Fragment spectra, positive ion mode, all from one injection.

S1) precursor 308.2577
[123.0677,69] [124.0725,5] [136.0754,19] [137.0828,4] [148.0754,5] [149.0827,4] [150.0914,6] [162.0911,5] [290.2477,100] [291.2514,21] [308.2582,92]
Likely formula C19H33NO2 ([M+H]+, ion C19H34NO2+). Elutes at 8.4 min.
Annotated peaks: m/z 123.0677 C7H9NO+• | m/z 136.0754 C8H10NO+ | m/z 148.0754 C9H10NO+ | m/z 150.0914 C9H12NO+ | m/z 162.0911 C10H12NO+ | m/z 290.2477 C19H32NO+ | m/z 308.2582 C19H34NO2+ precursor

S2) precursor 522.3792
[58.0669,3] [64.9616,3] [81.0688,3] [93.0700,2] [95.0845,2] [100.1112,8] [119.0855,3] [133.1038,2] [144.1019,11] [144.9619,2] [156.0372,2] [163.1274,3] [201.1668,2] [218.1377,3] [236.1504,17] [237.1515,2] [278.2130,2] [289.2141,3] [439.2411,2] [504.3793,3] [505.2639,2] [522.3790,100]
LDGTS 20:4, C30H51NO6, [M+H]+; lyso-DGTS or lyso-DGTA betaine lipid by its class-specific fragments. Elutes at 9.2 min.
Annotated peaks: m/z 93.0700 C7H9+ | m/z 95.0845 C7H11+ | m/z 100.1112 C6H14N+ | m/z 119.0855 C9H11+ | m/z 144.1019 C7H14NO2+ | m/z 218.1377 C10H20NO4+ | m/z 236.1504 C10H22NO5+ | m/z 278.2130 C17H28NO2+ | m/z 522.3790 C30H52NO6+ precursor

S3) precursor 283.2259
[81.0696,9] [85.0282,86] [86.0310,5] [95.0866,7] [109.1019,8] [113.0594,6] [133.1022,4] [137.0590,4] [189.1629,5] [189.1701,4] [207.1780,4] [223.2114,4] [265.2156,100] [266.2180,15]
Composition C17H31O3+; not identified further. Elutes at 9.1 min.
Annotated peaks: m/z 81.0696 C6H9+ | m/z 85.0282 C4H5O2+ | m/z 109.1019 C8H13+ | m/z 113.0594 C6H9O2+ | m/z 137.0590 C8H9O2+ | m/z 189.1629 C14H21+ | m/z 265.2156 C17H29O2+

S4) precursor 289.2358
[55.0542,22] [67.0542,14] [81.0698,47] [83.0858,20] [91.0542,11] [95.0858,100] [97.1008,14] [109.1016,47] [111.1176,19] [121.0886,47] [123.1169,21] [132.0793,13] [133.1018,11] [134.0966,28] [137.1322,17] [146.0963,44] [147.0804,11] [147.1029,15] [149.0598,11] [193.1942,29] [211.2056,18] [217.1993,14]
Likely formula C16H32O4 ([M+H]+, ion C16H33O4+). Elutes at 9.2 min.
Annotated peaks: m/z 55.0542 C4H7+ | m/z 67.0542 C5H7+ | m/z 81.0698 C6H9+ | m/z 83.0858 C6H11+ | m/z 91.0542 C7H7+ | m/z 95.0858 C7H11+ | m/z 97.1008 C7H13+ | m/z 109.1016 C8H13+ | m/z 111.1176 C8H15+ | m/z 123.1169 C9H15+ | m/z 133.1018 C10H13+ | m/z 137.1322 C10H17+ | m/z 193.1942 C14H25+ | m/z 211.2056 C14H27O+

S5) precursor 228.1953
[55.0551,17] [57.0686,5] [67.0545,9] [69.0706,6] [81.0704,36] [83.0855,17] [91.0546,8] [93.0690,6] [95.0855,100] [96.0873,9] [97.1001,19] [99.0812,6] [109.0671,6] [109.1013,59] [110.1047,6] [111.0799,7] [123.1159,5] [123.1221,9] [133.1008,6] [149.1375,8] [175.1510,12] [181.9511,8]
Composition C13H26NO2+; not identified further. Elutes at 8.3 min.
Annotated peaks: m/z 55.0551 C4H7+ | m/z 67.0545 C5H7+ | m/z 69.0706 C5H9+ | m/z 81.0704 C6H9+ | m/z 83.0855 C6H11+ | m/z 91.0546 C7H7+ | m/z 93.0690 C7H9+ | m/z 95.0855 C7H11+ | m/z 99.0812 C6H11O+ | m/z 109.1013 C8H13+ | m/z 111.0799 C7H11O+ | m/z 123.1159 C9H15+ | m/z 133.1008 C10H13+

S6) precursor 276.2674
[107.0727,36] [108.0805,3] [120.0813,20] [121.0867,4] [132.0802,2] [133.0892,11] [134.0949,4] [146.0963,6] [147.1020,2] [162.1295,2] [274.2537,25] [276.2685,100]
Composition C19H34N+; not identified further. Likely class: Pyridines and derivatives. Elutes at 8.9 min.
Annotated peaks: m/z 107.0727 C7H9N+• | m/z 108.0805 C7H10N+ | m/z 120.0813 C8H10N+ | m/z 276.2685 C19H34N+ precursor

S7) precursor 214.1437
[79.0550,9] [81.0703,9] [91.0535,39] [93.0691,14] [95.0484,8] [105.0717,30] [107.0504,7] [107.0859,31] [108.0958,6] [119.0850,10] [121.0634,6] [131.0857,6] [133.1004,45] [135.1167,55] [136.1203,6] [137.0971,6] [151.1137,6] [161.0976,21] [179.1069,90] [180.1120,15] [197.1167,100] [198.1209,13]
Likely formula C11H16O3 ([M+NH4]+, ion C11H20NO3+). Elutes at 6.0 min.
Annotated peaks: m/z 79.0550 C6H7+ | m/z 81.0703 C6H9+ | m/z 91.0535 C7H7+ | m/z 93.0691 C7H9+ | m/z 95.0484 C6H7O+ | m/z 107.0859 C8H11+ | m/z 119.0850 C9H11+ | m/z 131.0857 C10H11+ | m/z 133.1004 C10H13+ | m/z 135.1167 C10H15+ | m/z 179.1069 C11H15O2+ | m/z 197.1167 C11H17O3+
Ranked candidates for C11H16O3 [M+NH4]+: Loliolide, CC1(C)CC(O)CC2(C)OC(=O)C=C12: 48% | 8-hydroxy-5,5-dimethyl-4-oxatricyclo[5.2.1.02,6]decan-3-one, CC1(C)OC(=O)C2C3CC(O)C(C3)C21: 12% | none of these: 40%

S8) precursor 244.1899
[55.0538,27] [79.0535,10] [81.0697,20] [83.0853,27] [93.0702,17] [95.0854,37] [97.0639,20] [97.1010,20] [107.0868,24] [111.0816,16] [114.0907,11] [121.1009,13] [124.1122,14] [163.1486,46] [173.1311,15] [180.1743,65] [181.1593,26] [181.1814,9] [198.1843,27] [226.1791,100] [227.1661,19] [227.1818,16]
Composition C13H26NO3+; not identified further. Likely class: Fatty Acyls. Elutes at 7.8 min.
Annotated peaks: m/z 55.0538 C4H7+ | m/z 79.0535 C6H7+ | m/z 81.0697 C6H9+ | m/z 83.0853 C6H11+ | m/z 93.0702 C7H9+ | m/z 95.0854 C7H11+ | m/z 97.0639 C6H9O+ | m/z 97.1010 C7H13+ | m/z 114.0907 C6H12NO+ | m/z 121.1009 C9H13+ | m/z 124.1122 C8H14N+ | m/z 163.1486 C12H19+ | m/z 180.1743 C12H22N+ | m/z 181.1593 C12H21O+ | m/z 198.1843 C12H24NO+ | m/z 226.1791 C13H24NO2+

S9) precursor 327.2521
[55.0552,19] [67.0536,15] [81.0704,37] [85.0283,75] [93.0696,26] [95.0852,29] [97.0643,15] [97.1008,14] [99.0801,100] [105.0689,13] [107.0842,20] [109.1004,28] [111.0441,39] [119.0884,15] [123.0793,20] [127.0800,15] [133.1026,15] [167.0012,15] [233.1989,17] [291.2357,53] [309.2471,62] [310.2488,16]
Composition C19H35O4+; not identified further. Elutes at 8.5 min.
Annotated peaks: m/z 55.0552 C4H7+ | m/z 67.0536 C5H7+ | m/z 81.0704 C6H9+ | m/z 85.0283 C4H5O2+ | m/z 93.0696 C7H9+ | m/z 95.0852 C7H11+ | m/z 97.0643 C6H9O+ | m/z 97.1008 C7H13+ | m/z 99.0801 C6H11O+ | m/z 105.0689 C8H9+ | m/z 109.1004 C8H13+ | m/z 111.0441 C6H7O2+

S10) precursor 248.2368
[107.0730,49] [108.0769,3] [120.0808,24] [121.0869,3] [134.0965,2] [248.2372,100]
Best ion formula, uncertain: C17H30N+. Elutes at 8.4 min.
Annotated peaks: m/z 107.0730 C7H9N+• | m/z 120.0808 C8H10N+ | m/z 134.0965 C9H12N+ | m/z 248.2372 C17H30N+ precursor

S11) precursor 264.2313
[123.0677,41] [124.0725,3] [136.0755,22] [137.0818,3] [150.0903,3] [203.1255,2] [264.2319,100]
Likely formula C17H29NO ([M+H]+, ion C17H30NO+). Elutes at 8.5 min.
Annotated peaks: m/z 123.0677 C7H9NO+• | m/z 136.0755 C8H10NO+ | m/z 264.2319 C17H30NO+ precursor
Ranked candidates for C17H29NO [M+H]+: CCCCCCCCCCCc1nc(C)ccc1O (in silico): 6% | CCCCCCCCCCCc1ccc(O)c(C)n1 (in silico): 5% | none of these: 89%

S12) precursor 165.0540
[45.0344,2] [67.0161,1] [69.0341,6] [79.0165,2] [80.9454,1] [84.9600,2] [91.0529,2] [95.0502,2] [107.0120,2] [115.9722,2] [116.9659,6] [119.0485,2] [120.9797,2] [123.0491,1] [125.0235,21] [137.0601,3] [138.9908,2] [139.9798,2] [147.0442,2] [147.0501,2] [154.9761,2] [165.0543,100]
Composition C9H9O3+; not identified further. Elutes at 6.2 min.
Annotated peaks: m/z 45.0344 C2H5O+ | m/z 69.0341 C4H5O+ | m/z 119.0485 C8H7O+ | m/z 125.0235 C6H5O3+ | m/z 137.0601 C8H9O2+ | m/z 147.0442 C9H7O2+ | m/z 165.0543 C9H9O3+ precursor

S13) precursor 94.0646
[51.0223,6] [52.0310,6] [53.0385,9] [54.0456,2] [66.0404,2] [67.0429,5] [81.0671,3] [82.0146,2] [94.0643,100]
Composition C6H8N+; not identified further. Elutes at 8.8 min.
Annotated peaks: m/z 51.0223 C4H3+ | m/z 53.0385 C4H5+ | m/z 94.0643 C6H8N+ precursor

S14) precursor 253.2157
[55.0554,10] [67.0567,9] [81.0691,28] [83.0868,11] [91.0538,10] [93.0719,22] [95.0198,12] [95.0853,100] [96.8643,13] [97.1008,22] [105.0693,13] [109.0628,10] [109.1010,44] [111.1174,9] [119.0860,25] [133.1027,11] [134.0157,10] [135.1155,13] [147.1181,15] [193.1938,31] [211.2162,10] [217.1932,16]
Composition C16H29O2+; not identified further. Another ion of the same compound would help confirm this. Elutes at 9.3 min.
Annotated peaks: m/z 81.0691 C6H9+ | m/z 91.0538 C7H7+ | m/z 95.0853 C7H11+ | m/z 97.1008 C7H13+ | m/z 105.0693 C8H9+ | m/z 109.1010 C8H13+ | m/z 111.1174 C8H15+ | m/z 119.0860 C9H11+

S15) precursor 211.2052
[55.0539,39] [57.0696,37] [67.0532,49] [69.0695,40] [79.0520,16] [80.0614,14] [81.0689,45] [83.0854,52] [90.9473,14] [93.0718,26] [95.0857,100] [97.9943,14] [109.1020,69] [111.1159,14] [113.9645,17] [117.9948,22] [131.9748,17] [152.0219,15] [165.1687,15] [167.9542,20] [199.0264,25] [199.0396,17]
Composition C14H27O+; not identified further. Elutes at 9.3 min.
Annotated peaks: m/z 55.0539 C4H7+ | m/z 57.0696 C4H9+ | m/z 69.0695 C5H9+ | m/z 81.0689 C6H9+ | m/z 83.0854 C6H11+ | m/z 95.0857 C7H11+ | m/z 109.1020 C8H13+ | m/z 111.1159 C8H15+

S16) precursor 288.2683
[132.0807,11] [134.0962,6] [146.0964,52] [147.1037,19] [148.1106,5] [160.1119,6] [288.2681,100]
Best ion formula, uncertain: C20H34N+. Elutes at 9.1 min.
Annotated peaks: m/z 132.0807 C9H10N+ | m/z 134.0962 C9H12N+ | m/z 146.0964 C10H12N+ | m/z 147.1037 C10H13N+• | m/z 160.1119 C11H14N+ | m/z 288.2681 C20H34N+ precursor

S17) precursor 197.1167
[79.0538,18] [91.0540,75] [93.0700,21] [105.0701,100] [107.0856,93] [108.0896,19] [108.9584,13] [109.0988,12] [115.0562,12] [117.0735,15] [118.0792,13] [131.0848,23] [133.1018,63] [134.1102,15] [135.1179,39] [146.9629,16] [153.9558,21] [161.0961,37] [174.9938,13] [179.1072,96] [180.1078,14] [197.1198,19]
Level 3: C11H16O3 | [M+H]+ | Loliolide or isomer | O1C(=O)C=C2C(C)(C)CC(O)CC12C. Elutes at 5.9 min.
Annotated peaks: m/z 79.0538 C6H7+ | m/z 91.0540 C7H7+ | m/z 93.0700 C7H9+ | m/z 105.0701 C8H9+ | m/z 107.0856 C8H11+ | m/z 131.0848 C10H11+ | m/z 133.1018 C10H13+ | m/z 161.0961 C11H13O+ | m/z 179.1072 C11H15O2+

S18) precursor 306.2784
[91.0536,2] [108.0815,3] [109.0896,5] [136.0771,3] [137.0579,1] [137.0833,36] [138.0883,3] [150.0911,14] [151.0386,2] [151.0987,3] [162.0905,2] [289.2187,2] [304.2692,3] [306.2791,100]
Likely formula C20H35NO ([M+H]+, ion C20H36NO+). Elutes at 9.0 min.
Annotated peaks: m/z 91.0536 C7H7+ | m/z 108.0815 C7H10N+ | m/z 137.0833 C8H11NO+• | m/z 150.0911 C9H12NO+ | m/z 306.2791 C20H36NO+ precursor

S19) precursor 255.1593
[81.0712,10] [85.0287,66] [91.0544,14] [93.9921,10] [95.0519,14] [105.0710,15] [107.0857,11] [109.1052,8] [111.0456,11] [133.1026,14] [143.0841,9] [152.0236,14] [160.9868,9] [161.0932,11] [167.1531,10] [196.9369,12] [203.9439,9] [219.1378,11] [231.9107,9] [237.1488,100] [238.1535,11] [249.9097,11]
Composition C14H23O4+; not identified further. Elutes at 7.9 min.
Annotated peaks: m/z 85.0287 C4H5O2+ | m/z 91.0544 C7H7+ | m/z 107.0857 C8H11+ | m/z 219.1378 C14H19O2+ | m/z 237.1488 C14H21O3+

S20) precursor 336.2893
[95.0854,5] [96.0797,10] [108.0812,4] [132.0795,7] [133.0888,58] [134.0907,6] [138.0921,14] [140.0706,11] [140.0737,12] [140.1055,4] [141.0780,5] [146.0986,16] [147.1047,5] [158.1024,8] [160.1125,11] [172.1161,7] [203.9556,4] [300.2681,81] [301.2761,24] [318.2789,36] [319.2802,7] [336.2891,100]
Likely formula C21H37NO2 ([M+H]+, ion C21H38NO2+). Elutes at 8.4 min.
Annotated peaks: m/z 95.0854 C7H11+ | m/z 108.0812 C7H10N+ | m/z 138.0921 C8H12NO+ | m/z 140.0706 C7H10NO2+ | m/z 160.1125 C11H14N+ | m/z 300.2681 C21H34N+ | m/z 301.2761 C21H35N+• | m/z 318.2789 C21H36NO+ | m/z 336.2891 C21H38NO2+ precursor

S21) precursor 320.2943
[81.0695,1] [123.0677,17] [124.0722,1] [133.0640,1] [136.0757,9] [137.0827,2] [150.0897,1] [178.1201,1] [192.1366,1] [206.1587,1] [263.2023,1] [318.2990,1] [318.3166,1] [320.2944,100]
Likely formula C21H37NO ([M+H]+, ion C21H38NO+). Elutes at 9.4 min.
Annotated peaks: m/z 81.0695 C6H9+ | m/z 123.0677 C7H9NO+• | m/z 133.0640 C9H9O+ | m/z 136.0757 C8H10NO+ | m/z 137.0827 C8H11NO+• | m/z 320.2944 C21H38NO+ precursor

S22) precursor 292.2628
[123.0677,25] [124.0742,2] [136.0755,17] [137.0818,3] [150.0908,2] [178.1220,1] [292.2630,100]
Likely formula C19H33NO ([M+H]+, ion C19H34NO+). Elutes at 8.9 min.
Annotated peaks: m/z 123.0677 C7H9NO+• | m/z 136.0755 C8H10NO+ | m/z 150.0908 C9H12NO+ | m/z 178.1220 C11H16NO+ | m/z 292.2630 C19H34NO+ precursor
Ranked candidates for C19H33NO [M+H]+: CCCCCCCCCCCCCc1nc(C)ccc1O (in silico): 9% | CCCCCCCCCCCCCc1ccc(O)c(C)n1 (in silico): 6% | none of these: 85%

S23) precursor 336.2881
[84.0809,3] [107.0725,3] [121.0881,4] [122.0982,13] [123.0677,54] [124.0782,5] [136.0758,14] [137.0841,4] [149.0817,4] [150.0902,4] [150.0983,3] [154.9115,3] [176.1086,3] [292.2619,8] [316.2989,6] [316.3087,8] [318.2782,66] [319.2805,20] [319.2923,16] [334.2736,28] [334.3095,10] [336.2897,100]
Composition C21H38NO2+; not identified further. Elutes at 9.0 min.
Annotated peaks: m/z 84.0809 C5H10N+ | m/z 123.0677 C7H9NO+• | m/z 136.0758 C8H10NO+ | m/z 292.2619 C19H34NO+ | m/z 318.2782 C21H36NO+ | m/z 336.2897 C21H38NO2+ precursor

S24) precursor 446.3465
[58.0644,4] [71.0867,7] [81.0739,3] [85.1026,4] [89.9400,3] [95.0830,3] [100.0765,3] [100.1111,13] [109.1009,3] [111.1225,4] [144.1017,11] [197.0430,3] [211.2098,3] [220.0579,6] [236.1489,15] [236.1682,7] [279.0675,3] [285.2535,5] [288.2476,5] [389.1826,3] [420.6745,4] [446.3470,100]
lyso-DGTS or lyso-DGTA betaine lipid; LDGTS 14:0; C24H47NO6; [M+H]+. Elutes at 8.8 min.
Annotated peaks: m/z 58.0644 C3H8N+ | m/z 100.0765 C5H10NO+ | m/z 100.1111 C6H14N+ | m/z 109.1009 C8H13+ | m/z 144.1017 C7H14NO2+ | m/z 236.1489 C10H22NO5+ | m/z 446.3470 C24H48NO6+ precursor

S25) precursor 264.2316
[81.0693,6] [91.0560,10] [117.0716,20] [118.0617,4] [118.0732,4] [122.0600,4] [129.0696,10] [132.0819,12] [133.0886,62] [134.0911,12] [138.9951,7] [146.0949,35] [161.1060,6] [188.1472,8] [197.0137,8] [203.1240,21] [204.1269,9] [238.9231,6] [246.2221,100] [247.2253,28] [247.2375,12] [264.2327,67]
Composition C17H30NO+; not identified further. Elutes at 7.8 min.
Annotated peaks: m/z 81.0693 C6H9+ | m/z 122.0600 C7H8NO+ | m/z 129.0696 C10H9+ | m/z 246.2221 C17H28N+ | m/z 264.2327 C17H30NO+ precursor
Ranked candidates for C17H29NO [M+H]+: 2-(dibutylamino)-1-phenylpropan-1-ol, CCCCN(CCCC)C(C)C(O)c1ccccc1: 20% | none of these: 80%

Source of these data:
Organism or sample type: Dictyotales
Mass spectrometer: UHPLC-ESI-MS qTof
Preparation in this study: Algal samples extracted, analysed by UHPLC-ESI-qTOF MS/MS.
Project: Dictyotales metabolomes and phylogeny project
